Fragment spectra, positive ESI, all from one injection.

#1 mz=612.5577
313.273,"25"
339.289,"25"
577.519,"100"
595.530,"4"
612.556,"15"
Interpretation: Head-group and chain ions give diacylglycerol: DG 16:0_18:1, C37H70O5, [M+NH4]+. tR 8.0 min.
Peak formulas, by exact mass: 313.273 = C19H37O3+; 339.289 = C21H39O3+; 577.519 = C37H69O4+; 612.556 = precursor

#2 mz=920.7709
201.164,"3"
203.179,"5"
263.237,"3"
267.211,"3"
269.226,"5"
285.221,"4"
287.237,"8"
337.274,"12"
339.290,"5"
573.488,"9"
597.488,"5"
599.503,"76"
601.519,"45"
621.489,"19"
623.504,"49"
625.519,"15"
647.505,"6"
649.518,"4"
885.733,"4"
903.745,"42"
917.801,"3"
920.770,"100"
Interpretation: [M+NH4]+ of TG 56:8, C59H98O6 (rule-based lipid annotation). Only the total of carbons and double bonds is known. tR 10.0 min.
Peak formulas, by exact mass: 203.179 = C15H23+; 269.226 = C20H29+; 285.221 = C20H29O+; 287.237 = C20H31O+; 337.274 = C21H37O3+; 339.290 = C21H39O3+; 573.488 = C37H65O4+; 597.488 = C39H65O4+; 599.503 = C39H67O4+; 601.519 = C39H69O4+; 621.489 = C41H65O4+; 623.504 = C41H67O4+; 625.519 = C41H69O4+; 647.505 = C43H67O4+; 649.518 = C43H69O4+; 885.733 = C59H97O5+; 903.745 = C59H99O6+; 920.770 = precursor

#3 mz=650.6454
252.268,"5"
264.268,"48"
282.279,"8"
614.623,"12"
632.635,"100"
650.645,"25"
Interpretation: ceramide; Cer 18:1;O2/24:0; C42H83NO3; [M+H]+. Double-bond positions are not determined. tR 8.9 min.
Peak formulas, by exact mass: 252.268 = C17H34N+; 264.268 = C18H34N+; 282.279 = C18H36NO+; 614.623 = C42H80NO+; 632.635 = C42H82NO2+; 650.645 = precursor

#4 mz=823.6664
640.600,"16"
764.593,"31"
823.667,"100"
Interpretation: Lipid SM 41:1;O2 (C46H93N2O6P, [M+Na]+); chains and positions are not fixed. Confidence 0.95. tR 8.1 min.
Peak formulas, by exact mass: 764.593 = C43H84NNaO6P+; 823.667 = precursor

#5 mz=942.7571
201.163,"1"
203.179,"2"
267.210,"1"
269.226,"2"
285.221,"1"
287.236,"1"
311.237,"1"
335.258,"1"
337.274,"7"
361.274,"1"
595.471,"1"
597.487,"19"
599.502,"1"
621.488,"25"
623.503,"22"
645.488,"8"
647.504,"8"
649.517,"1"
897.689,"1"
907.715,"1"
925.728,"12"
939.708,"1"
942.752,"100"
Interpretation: triacylglycerol; TG 58:11; C61H96O6; [M+NH4]+. tR 9.7 min.
Peak formulas, by exact mass: 201.163 = C15H21+; 203.179 = C15H23+; 267.210 = C20H27+; 269.226 = C20H29+; 285.221 = C20H29O+; 287.236 = C20H31O+; 335.258 = C21H35O3+; 337.274 = C21H37O3+; 595.471 = C39H63O4+; 597.487 = C39H65O4+; 621.488 = C41H65O4+; 623.503 = C41H67O4+; 645.488 = C43H65O4+; 647.504 = C43H67O4+; 897.689 = C59H93O6+; 907.715 = C61H95O5+; 925.728 = C61H97O6+; 942.752 = precursor

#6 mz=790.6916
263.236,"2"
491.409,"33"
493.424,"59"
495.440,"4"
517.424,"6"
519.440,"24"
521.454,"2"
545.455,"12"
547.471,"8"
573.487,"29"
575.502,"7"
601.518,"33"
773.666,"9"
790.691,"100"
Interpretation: Lipid: TG 46:3 (C49H88O6, [M+NH4]+). tR 9.6 min.
Peak formulas, by exact mass: 263.236 = C18H31O+; 491.409 = C31H55O4+; 493.424 = C31H57O4+; 495.440 = C31H59O4+; 517.424 = C33H57O4+; 519.440 = C33H59O4+; 545.455 = C35H61O4+; 547.471 = C35H63O4+; 573.487 = C37H65O4+; 575.502 = C37H67O4+; 601.518 = C39H69O4+; 773.666 = C49H89O6+; 790.691 = precursor

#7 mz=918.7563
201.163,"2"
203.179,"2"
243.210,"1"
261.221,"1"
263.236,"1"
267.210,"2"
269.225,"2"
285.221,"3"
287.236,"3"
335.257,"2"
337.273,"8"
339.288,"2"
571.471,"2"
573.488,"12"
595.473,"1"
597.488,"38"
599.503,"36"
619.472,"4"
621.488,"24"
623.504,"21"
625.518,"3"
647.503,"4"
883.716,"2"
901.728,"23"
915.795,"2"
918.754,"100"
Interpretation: Level 3: TG 56:9 | C59H96O6 | [M+NH4]+. tR 9.8 min.
Peak formulas, by exact mass: 201.163 = C15H21+; 203.179 = C15H23+; 267.210 = C20H27+; 269.225 = C20H29+; 285.221 = C20H29O+; 287.236 = C20H31O+; 335.257 = C21H35O3+; 337.273 = C21H37O3+; 339.288 = C21H39O3+; 571.471 = C37H63O4+; 573.488 = C37H65O4+; 597.488 = C39H65O4+; 599.503 = C39H67O4+; 619.472 = C41H63O4+; 621.488 = C41H65O4+; 623.504 = C41H67O4+; 625.518 = C41H69O4+; 647.503 = C43H67O4+; 883.716 = C59H95O5+; 901.728 = C59H97O6+; 918.754 = precursor

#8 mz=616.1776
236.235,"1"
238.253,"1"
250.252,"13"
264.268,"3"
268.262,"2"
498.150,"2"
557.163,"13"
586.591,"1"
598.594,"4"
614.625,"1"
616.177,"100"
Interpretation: No annotation. tR 8.2 min.

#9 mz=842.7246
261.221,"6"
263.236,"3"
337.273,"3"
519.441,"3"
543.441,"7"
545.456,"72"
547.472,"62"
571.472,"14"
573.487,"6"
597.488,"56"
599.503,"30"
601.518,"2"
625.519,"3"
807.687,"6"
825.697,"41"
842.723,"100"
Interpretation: triacylglycerol; TG 50:5; C53H92O6; [M+NH4]+. Sum composition; the individual chains are not resolved. tR 9.7 min.
Peak formulas, by exact mass: 261.221 = C18H29O+; 263.236 = C18H31O+; 337.273 = C21H37O3+; 519.441 = C33H59O4+; 543.441 = C35H59O4+; 545.456 = C35H61O4+; 547.472 = C35H63O4+; 571.472 = C37H63O4+; 573.487 = C37H65O4+; 597.488 = C39H65O4+; 599.503 = C39H67O4+; 625.519 = C41H69O4+; 807.687 = C53H91O5+; 825.697 = C53H93O6+; 842.723 = precursor

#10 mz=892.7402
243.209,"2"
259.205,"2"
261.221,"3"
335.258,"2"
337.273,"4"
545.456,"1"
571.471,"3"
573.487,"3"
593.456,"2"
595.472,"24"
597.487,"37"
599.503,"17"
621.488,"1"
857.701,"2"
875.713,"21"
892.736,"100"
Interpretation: Level 3: TG 54:8 | C57H94O6 | [M+NH4]+. tR 9.7 min.
Peak formulas, by exact mass: 243.209 = C18H27+; 259.205 = C18H27O+; 261.221 = C18H29O+; 335.258 = C21H35O3+; 337.273 = C21H37O3+; 571.471 = C37H63O4+; 573.487 = C37H65O4+; 593.456 = C39H61O4+; 595.472 = C39H63O4+; 597.487 = C39H65O4+; 599.503 = C39H67O4+; 857.701 = C57H93O5+; 875.713 = C57H95O6+; 892.736 = precursor

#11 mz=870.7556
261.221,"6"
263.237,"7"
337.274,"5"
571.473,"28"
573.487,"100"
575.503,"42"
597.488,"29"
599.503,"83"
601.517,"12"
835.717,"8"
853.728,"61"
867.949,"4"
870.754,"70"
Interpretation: Level 3: TG 52:5 | C55H96O6 | [M+NH4]+. tR 10.0 min.
Peak formulas, by exact mass: 261.221 = C18H29O+; 263.237 = C18H31O+; 337.274 = C21H37O3+; 571.473 = C37H63O4+; 573.487 = C37H65O4+; 575.503 = C37H67O4+; 597.488 = C39H65O4+; 599.503 = C39H67O4+; 601.517 = C39H69O4+; 835.717 = C55H95O5+; 853.728 = C55H97O6+; 870.754 = precursor

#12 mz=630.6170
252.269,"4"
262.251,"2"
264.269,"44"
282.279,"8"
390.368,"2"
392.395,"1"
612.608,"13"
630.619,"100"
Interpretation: [M+H-H2O]+ of Cer 18:1;O2/24:1, C42H81NO3 (rule-based lipid annotation). Double-bond positions are not determined. tR 7.9 min.
Peak formulas, by exact mass: 252.269 = C17H34N+; 264.269 = C18H34N+; 282.279 = C18H36NO+; 612.608 = C42H78NO+; 630.619 = precursor

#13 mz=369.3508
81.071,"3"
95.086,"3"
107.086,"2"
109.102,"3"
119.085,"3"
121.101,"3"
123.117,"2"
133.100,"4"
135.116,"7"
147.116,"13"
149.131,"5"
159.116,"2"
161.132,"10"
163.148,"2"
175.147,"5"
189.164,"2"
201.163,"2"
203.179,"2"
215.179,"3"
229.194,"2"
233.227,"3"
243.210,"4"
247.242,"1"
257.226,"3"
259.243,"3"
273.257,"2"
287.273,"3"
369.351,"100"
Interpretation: Ion formula C27H45+; adduct and structure open. Class: Steroids and steroid derivatives. Confidence 1.00. tR 8.5 min.
Peak formulas, by exact mass: 81.071 = C6H9+; 95.086 = C7H11+; 107.086 = C8H11+; 119.085 = C9H11+; 121.101 = C9H13+; 123.117 = C9H15+; 133.100 = C10H13+; 135.116 = C10H15+; 147.116 = C11H15+; 159.116 = C12H15+; 161.132 = C12H17+; 163.148 = C12H19+; 175.147 = C13H19+; 189.164 = C14H21+; 201.163 = C15H21+; 203.179 = C15H23+; 215.179 = C16H23+; 229.194 = C17H25+; 233.227 = C17H29+; 243.210 = C18H27+; 247.242 = C18H31+; 257.226 = C19H29+; 259.243 = C19H31+; 273.257 = C20H33+; 287.273 = C21H35+; 369.351 = precursor

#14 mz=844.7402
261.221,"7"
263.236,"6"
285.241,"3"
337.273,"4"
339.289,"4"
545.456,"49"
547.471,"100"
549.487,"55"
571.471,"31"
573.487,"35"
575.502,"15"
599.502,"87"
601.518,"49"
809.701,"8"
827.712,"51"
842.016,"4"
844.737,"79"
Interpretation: triacylglycerol; TG 50:4; C53H94O6; [M+NH4]+. tR 10.0 min.
Peak formulas, by exact mass: 261.221 = C18H29O+; 263.236 = C18H31O+; 337.273 = C21H37O3+; 339.289 = C21H39O3+; 545.456 = C35H61O4+; 547.471 = C35H63O4+; 549.487 = C35H65O4+; 571.471 = C37H63O4+; 573.487 = C37H65O4+; 575.502 = C37H67O4+; 599.502 = C39H67O4+; 601.518 = C39H69O4+; 809.701 = C53H93O5+; 827.712 = C53H95O6+; 844.737 = precursor

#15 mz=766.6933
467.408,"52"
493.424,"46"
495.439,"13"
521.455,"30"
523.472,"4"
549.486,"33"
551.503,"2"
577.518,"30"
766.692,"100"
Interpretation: triacylglycerol; TG 44:1; C47H88O6; [M+NH4]+. tR 9.8 min.
Peak formulas, by exact mass: 467.408 = C29H55O4+; 493.424 = C31H57O4+; 495.439 = C31H59O4+; 521.455 = C33H61O4+; 523.472 = C33H63O4+; 549.486 = C35H65O4+; 577.518 = C37H69O4+; 766.692 = precursor

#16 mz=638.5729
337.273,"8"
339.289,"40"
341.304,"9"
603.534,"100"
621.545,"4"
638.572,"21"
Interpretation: [M+NH4]+ of DG 18:1_18:1, C39H72O5 (rule-based lipid annotation). tR 8.1 min.
Peak formulas, by exact mass: 337.273 = C21H37O3+; 339.289 = C21H39O3+; 341.304 = C21H41O3+; 603.534 = C39H71O4+; 638.572 = precursor

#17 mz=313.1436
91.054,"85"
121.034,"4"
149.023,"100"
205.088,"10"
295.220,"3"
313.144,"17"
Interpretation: [M+H]+ of C19H20O4: Benzyl butyl phthalate, CCCCOC(=O)c1ccccc1C(=O)OCc1ccccc1, or an isomer much like it. Confidence 0.96. tR 8.7 min.
Chance of each structure for C19H20O4 [M+H]+: Benzyl butyl phthalate, CCCCOC(=O)c1ccccc1C(=O)OCc1ccccc1 (42%); other (58%)
Peak formulas, by exact mass: 91.054 = C7H7+; 149.023 = C8H5O3+; 313.144 = precursor

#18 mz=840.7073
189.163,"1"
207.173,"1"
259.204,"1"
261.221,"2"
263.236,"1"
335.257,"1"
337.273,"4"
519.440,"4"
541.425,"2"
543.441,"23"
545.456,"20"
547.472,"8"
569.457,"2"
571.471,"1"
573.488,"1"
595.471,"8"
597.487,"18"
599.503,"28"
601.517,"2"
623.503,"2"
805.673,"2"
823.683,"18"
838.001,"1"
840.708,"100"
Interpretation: [M+NH4]+ of TG 50:6, C53H90O6 (rule-based lipid annotation). tR 9.6 min.
Peak formulas, by exact mass: 261.221 = C18H29O+; 335.257 = C21H35O3+; 337.273 = C21H37O3+; 519.440 = C33H59O4+; 541.425 = C35H57O4+; 543.441 = C35H59O4+; 545.456 = C35H61O4+; 547.472 = C35H63O4+; 569.457 = C37H61O4+; 571.471 = C37H63O4+; 573.488 = C37H65O4+; 595.471 = C39H63O4+; 597.487 = C39H65O4+; 599.503 = C39H67O4+; 601.517 = C39H69O4+; 623.503 = C41H67O4+; 805.673 = C53H89O5+; 823.683 = C53H91O6+; 840.708 = precursor

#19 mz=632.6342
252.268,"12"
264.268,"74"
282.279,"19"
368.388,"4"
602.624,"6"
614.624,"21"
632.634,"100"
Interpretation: Ion formula C42H82NO2+; adduct and structure open. Confidence 1.00. tR 8.9 min.
Peak formulas, by exact mass: 252.268 = C17H34N+; 264.268 = C18H34N+; 282.279 = C18H36NO+; 368.388 = C24H50NO+; 602.624 = C41H80NO+; 614.624 = C42H80NO+; 632.634 = precursor

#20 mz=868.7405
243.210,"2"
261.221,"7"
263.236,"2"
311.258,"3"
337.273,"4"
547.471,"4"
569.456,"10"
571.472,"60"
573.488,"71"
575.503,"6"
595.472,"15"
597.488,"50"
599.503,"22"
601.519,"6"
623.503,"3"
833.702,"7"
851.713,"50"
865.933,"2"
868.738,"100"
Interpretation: Lipid: TG 52:6 (C55H94O6, [M+NH4]+). tR 9.8 min.
Peak formulas, by exact mass: 261.221 = C18H29O+; 337.273 = C21H37O3+; 547.471 = C35H63O4+; 569.456 = C37H61O4+; 571.472 = C37H63O4+; 573.488 = C37H65O4+; 575.503 = C37H67O4+; 595.472 = C39H63O4+; 597.488 = C39H65O4+; 599.503 = C39H67O4+; 601.519 = C39H69O4+; 623.503 = C41H67O4+; 833.702 = C55H93O5+; 851.713 = C55H95O6+; 868.738 = precursor

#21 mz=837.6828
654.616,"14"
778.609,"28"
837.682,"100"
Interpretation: Lipid SM 42:1;O2 (C47H95N2O6P, [M+Na]+); chains and positions are not fixed. Confidence 0.94. tR 8.6 min.
Peak formulas, by exact mass: 778.609 = C44H86NNaO6P+; 837.682 = precursor

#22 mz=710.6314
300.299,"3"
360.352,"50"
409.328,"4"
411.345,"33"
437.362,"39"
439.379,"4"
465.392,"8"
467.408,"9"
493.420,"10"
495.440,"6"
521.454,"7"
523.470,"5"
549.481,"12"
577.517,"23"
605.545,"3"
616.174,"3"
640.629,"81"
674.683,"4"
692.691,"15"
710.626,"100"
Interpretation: triacylglycerol; TG 40:1; C43H80O6; [M+NH4]+. tR 9.2 min.
Peak formulas, by exact mass: 409.328 = C25H45O4+; 411.345 = C25H47O4+; 437.362 = C27H49O4+; 439.379 = C27H51O4+; 465.392 = C29H53O4+; 467.408 = C29H55O4+; 495.440 = C31H59O4+; 521.454 = C33H61O4+; 523.470 = C33H63O4+; 577.517 = C37H69O4+; 710.626 = precursor

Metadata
Species: Homo sapiens
Preparation in this study: Serum lipid extraction.
Run details: material: serum; clinical group: secondary progressive multiple sclerosis; method: LC-QTOF positive mode
Study: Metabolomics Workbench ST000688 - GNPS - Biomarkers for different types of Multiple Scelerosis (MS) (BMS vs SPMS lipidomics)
